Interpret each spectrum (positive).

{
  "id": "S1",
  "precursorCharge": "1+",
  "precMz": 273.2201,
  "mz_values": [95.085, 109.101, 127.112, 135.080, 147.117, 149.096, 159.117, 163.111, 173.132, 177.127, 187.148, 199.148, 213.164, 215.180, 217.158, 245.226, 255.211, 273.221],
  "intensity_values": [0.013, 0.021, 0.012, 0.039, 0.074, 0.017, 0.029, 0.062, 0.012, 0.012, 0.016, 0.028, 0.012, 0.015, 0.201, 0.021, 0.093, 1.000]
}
Composition C19H29O+; not identified further. (p = 1.00). RT = 17.0 min.
Peaks: 95.085 C7H11+; 109.101 C8H13+; 127.112 C8H15O+; 135.080 C9H11O+; 147.117 C11H15+; 149.096 C10H13O+; 159.117 C12H15+; 163.111 C11H15O+; 173.132 C13H17+; 177.127 C12H17O+ loss of C7H12; 187.148 C14H19+ loss of C5H10O; 199.148 C15H19+ loss of C4H10O; 213.164 C16H21+ loss of C3H8O; 215.180 C16H23+ loss of C3H6O; 217.158 C15H21O+ loss of C4H8; 245.226 C18H29+ loss of CO; 255.211 C19H27+ loss of H2O; 273.221 C19H29O+ (precursor)

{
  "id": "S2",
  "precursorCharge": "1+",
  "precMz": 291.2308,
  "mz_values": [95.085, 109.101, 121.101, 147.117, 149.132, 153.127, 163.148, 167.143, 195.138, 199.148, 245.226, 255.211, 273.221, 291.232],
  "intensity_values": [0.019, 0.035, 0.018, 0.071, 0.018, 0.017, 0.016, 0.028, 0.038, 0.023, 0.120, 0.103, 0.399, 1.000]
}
Likely formula C19H30O2 ([M+H]+, ion C19H31O2+). (p = 0.98). RT = 18.0 min.
Peaks: 95.085 C7H11+; 109.101 C8H13+; 121.101 C9H13+; 147.117 C11H15+; 149.132 C11H17+; 153.127 C10H17O+; 163.148 C12H19+; 167.143 C11H19O+; 195.138 C12H19O2+ loss of C7H12; 245.226 C18H29+ loss of CH2O2; 255.211 C19H27+ loss of 2 H2O; 273.221 C19H29O+ loss of H2O; 291.232 C19H31O2+ (precursor)

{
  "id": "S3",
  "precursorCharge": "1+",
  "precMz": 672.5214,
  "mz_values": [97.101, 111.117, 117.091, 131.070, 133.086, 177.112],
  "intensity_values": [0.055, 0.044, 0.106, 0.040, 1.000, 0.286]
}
Likely formula C34H70O11 ([M+NH4]+, ion C34H74NO11+). Likely class: Organooxygen compounds. (p = 0.95). RT = 22.1 min.
Possible structures for C34H70O11 [M+NH4]+ (probability): 0.49 CCCCCCCCCCCCCCOCCOCCOCCOCCOCCOCCOCCOCCOCCOCCO; 0.51 other
Peaks: 97.101 C7H13+; 111.117 C8H15+; 117.091 C6H13O2+; 131.070 C6H11O3+; 133.086 C6H13O3+; 177.112 C8H17O4+

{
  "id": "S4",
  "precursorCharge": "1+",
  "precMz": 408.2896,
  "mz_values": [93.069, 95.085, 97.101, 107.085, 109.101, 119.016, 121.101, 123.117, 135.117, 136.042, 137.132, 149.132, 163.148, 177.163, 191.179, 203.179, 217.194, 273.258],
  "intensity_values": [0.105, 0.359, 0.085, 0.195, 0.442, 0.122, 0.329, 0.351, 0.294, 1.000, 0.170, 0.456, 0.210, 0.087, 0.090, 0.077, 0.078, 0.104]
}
Likely formula C24H41NO2S ([M+H]+, ion C24H42NO2S+). (p = 0.95). RT = 28.3 min.
Possible structures for C24H41NO2S [M+H]+ (probability): 0.33 COC(=O)C(N)CSCC=C(C)CCC=C(C)CCC=C(C)CCC=C(C)C; 0.05 COC(=O)C(CS)NCC=C(C)CCC=C(C)CCC=C(C)CCC=C(C)C; 0.03 COC(=O)C(N)CSC(C=C(C)CCC=C(C)C)CC=C(C)CCC=C(C)C; 0.59 other
Peaks: 93.069 C7H9+; 95.085 C7H11+; 97.101 C7H13+; 107.085 C8H11+; 109.101 C8H13+; 119.016 C4H7O2S+; 121.101 C9H13+; 123.117 C9H15+; 135.117 C10H15+; 136.042 C4H10NO2S+; 137.132 C10H17+; 149.132 C11H17+; 163.148 C12H19+; 177.163 C13H21+; 191.179 C14H23+; 203.179 C15H23+; 273.258 C20H33+

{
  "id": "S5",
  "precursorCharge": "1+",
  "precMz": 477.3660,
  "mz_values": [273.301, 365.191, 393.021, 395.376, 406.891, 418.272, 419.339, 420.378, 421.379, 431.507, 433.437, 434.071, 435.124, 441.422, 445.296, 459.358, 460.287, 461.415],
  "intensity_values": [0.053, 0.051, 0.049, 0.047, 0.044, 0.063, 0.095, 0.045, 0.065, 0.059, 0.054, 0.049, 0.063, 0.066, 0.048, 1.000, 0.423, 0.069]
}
Composition C28H49N2O4+; not identified further. (p = 0.91). RT = 39.3 min.
Peaks: 421.379 C26H49N2O2+ loss of C2O2; 459.358 C28H47N2O3+ loss of H2O

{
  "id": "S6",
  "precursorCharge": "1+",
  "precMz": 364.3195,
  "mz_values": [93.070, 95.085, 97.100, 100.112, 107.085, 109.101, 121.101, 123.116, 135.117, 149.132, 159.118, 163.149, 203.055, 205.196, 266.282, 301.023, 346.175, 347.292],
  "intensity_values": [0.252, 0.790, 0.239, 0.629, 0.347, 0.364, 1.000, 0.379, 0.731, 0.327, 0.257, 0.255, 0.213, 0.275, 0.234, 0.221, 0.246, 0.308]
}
Composition C23H42NO2+; not identified further. (p = 0.99). RT = 39.6 min.
Peaks: 93.070 C7H9+; 95.085 C7H11+; 97.100 C7H13+; 107.085 C8H11+; 109.101 C8H13+; 121.101 C9H13+; 123.116 C9H15+; 135.117 C10H15+; 149.132 C11H17+; 205.196 C15H25+

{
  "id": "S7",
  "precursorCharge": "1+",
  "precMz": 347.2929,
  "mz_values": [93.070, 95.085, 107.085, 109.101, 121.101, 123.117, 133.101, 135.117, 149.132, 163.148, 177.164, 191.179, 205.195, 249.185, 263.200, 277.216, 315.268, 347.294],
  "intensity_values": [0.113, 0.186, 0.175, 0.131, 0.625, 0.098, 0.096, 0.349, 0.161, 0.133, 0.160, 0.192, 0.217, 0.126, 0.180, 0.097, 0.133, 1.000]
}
Composition C23H39O2+; not identified further. Likely class: Fatty Acyls. (p = 0.97). RT = 39.7 min.
Peaks: 93.070 C7H9+; 95.085 C7H11+; 107.085 C8H11+; 109.101 C8H13+; 121.101 C9H13+; 123.117 C9H15+; 133.101 C10H13+; 135.117 C10H15+; 149.132 C11H17+; 163.148 C12H19+; 177.164 C13H21+; 191.179 C14H23+; 205.195 C15H25+; 249.185 C16H25O2+ loss of C7H14; 263.200 C17H27O2+ loss of C6H12; 277.216 C18H29O2+ loss of C5H10; 315.268 C22H35O+ loss of CH4O; 347.294 C23H39O2+ (precursor)

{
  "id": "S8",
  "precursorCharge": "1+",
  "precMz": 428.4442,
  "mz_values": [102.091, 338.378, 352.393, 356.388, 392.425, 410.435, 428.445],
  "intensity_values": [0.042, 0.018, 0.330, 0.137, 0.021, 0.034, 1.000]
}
Composition C27H58NO2+; not identified further. (p = 0.97). RT = 46.5 min.
Peaks: 102.091 C5H12NO+; 338.378 C23H48N+ loss of C4H10O2; 352.393 C24H50N+ loss of C3H8O2; 356.388 C23H50NO+ loss of C4H8O; 392.425 C27H54N+ loss of 2 H2O; 410.435 C27H56NO+ loss of H2O; 428.445 C27H58NO2+ (precursor)

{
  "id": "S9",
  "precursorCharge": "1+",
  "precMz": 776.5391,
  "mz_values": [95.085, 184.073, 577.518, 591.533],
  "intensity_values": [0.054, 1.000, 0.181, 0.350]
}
Level 3: PS 35:1 | C41H78NO10P | [M+H]+. Sum composition; the individual chains are not resolved. RT = 52.3 min.
Peaks: 95.085 C7H11+; 577.518 C37H69O4+; 591.533 C38H71O4+

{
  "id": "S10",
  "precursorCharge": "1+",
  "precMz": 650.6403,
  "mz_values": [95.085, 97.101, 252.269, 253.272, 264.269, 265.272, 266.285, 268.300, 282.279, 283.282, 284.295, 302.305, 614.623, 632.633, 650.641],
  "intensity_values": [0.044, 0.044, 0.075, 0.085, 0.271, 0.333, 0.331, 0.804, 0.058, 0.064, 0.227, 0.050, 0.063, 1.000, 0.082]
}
Lipid Cer 42:1;O2 (C42H83NO3, [M+H]+); chains and positions are not fixed. (p = 0.90). RT = 64.7 min.
Peaks: 95.085 C7H11+; 97.101 C7H13+; 252.269 C17H34N+; 264.269 C18H34N+; 266.285 C18H36N+; 268.300 C18H38N+; 282.279 C18H36NO+; 284.295 C18H38NO+; 302.305 C18H40NO2+; 614.623 C42H80NO+ loss of 2 H2O; 632.633 C42H82NO2+ loss of H2O; 650.641 C42H84NO3+ (precursor)

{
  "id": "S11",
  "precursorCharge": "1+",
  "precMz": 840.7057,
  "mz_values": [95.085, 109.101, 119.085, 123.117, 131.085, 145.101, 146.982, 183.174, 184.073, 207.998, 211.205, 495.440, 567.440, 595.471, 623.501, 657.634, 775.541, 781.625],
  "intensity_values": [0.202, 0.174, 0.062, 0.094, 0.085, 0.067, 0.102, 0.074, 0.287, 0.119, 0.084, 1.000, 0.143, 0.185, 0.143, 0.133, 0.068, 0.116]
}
[M+NH4]+ of TG 50:6, C53H90O6 (rule-based lipid annotation). RT = 68.4 min.
Peaks: 95.085 C7H11+; 109.101 C8H13+; 119.085 C9H11+; 123.117 C9H15+; 131.085 C10H11+; 145.101 C11H13+; 183.174 C12H23O+; 211.205 C14H27O+; 495.440 C31H59O4+; 567.440 C37H59O4+; 595.471 C39H63O4+; 623.501 C41H67O4+; 657.634 C48H81+

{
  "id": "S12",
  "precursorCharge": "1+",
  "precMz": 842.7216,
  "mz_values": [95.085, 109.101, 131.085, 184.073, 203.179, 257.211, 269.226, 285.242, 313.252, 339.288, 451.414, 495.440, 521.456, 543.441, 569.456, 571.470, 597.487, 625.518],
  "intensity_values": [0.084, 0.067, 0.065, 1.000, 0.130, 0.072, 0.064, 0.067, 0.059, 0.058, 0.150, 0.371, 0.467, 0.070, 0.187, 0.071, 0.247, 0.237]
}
[M+NH4]+ of TG 50:5, C53H92O6 (rule-based lipid annotation). RT = 68.8 min.
Peaks: 95.085 C7H11+; 109.101 C8H13+; 131.085 C10H11+; 203.179 C15H23+; 257.211 C15H29O3+; 269.226 C20H29+; 285.242 C17H33O3+; 313.252 C22H33O+; 339.288 C21H39O3+; 451.414 C29H55O3+; 495.440 C31H59O4+; 521.456 C33H61O4+; 543.441 C35H59O4+; 569.456 C37H61O4+; 571.470 C37H63O4+; 597.487 C39H65O4+; 625.518 C41H69O4+

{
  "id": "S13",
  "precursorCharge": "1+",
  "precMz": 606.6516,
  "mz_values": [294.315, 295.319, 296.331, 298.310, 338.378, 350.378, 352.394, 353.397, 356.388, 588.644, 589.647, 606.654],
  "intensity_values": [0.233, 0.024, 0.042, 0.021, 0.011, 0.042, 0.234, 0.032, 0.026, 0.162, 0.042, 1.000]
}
Tentative composition C41H84NO+. (p = 0.61). RT = 70.3 min.
Possible structures for C41H83NO [M+H]+ (probability): 0.19 CCCCCCCCC=CCCCCCCCC[N+](C)([O-])CCCCCCCCCCCCCCCCCCCCCC (in silico); 0.81 other
Peaks: 294.315 C20H40N+; 296.331 C20H42N+; 298.310 C19H40NO+; 338.378 C23H48N+; 350.378 C24H48N+; 352.394 C24H50N+; 356.388 C23H50NO+; 588.644 C41H82N+ loss of H2O; 606.654 C41H84NO+ (precursor)

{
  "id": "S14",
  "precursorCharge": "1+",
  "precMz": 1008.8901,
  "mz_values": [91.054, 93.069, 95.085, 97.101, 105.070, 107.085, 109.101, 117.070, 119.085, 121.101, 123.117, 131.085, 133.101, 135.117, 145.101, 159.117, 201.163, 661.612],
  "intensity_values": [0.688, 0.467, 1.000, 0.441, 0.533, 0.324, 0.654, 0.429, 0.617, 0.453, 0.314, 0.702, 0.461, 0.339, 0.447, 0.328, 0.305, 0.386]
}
Likely formula C65H114O6 ([M+NH4]+, ion C65H118NO6+). Likely class: Glycerolipids. (p = 0.99). RT = 72.6 min.
Peaks: 91.054 C7H7+; 93.069 C7H9+; 95.085 C7H11+; 97.101 C7H13+; 105.070 C8H9+; 107.085 C8H11+; 109.101 C8H13+; 117.070 C9H9+; 119.085 C9H11+; 121.101 C9H13+; 123.117 C9H15+; 131.085 C10H11+; 133.101 C10H13+; 135.117 C10H15+; 145.101 C11H13+; 159.117 C12H15+; 201.163 C15H21+; 661.612 C43H81O4+

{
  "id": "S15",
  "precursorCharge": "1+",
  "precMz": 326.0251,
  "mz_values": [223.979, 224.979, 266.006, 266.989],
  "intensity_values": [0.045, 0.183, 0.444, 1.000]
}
Formula only (level 4): C12H11N3O4S2, [M+H]+. RT = 84.9 min.
Peaks: 223.979 C4H6N3O4S2+; 224.979 C8H5N2O2S2+; 266.006 C10H8N3O2S2+ loss of C2H4O2; 266.989 C10H7N2O3S2+ loss of C2H5NO

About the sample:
Species: Homo sapiens
MS platform: LTQ Orbitrap Velos
Sample: material: Calu-3 2B4 cells; time: 7 hours; method: lipidomics, positive mode; treatment: icMERS-CoV infection
Data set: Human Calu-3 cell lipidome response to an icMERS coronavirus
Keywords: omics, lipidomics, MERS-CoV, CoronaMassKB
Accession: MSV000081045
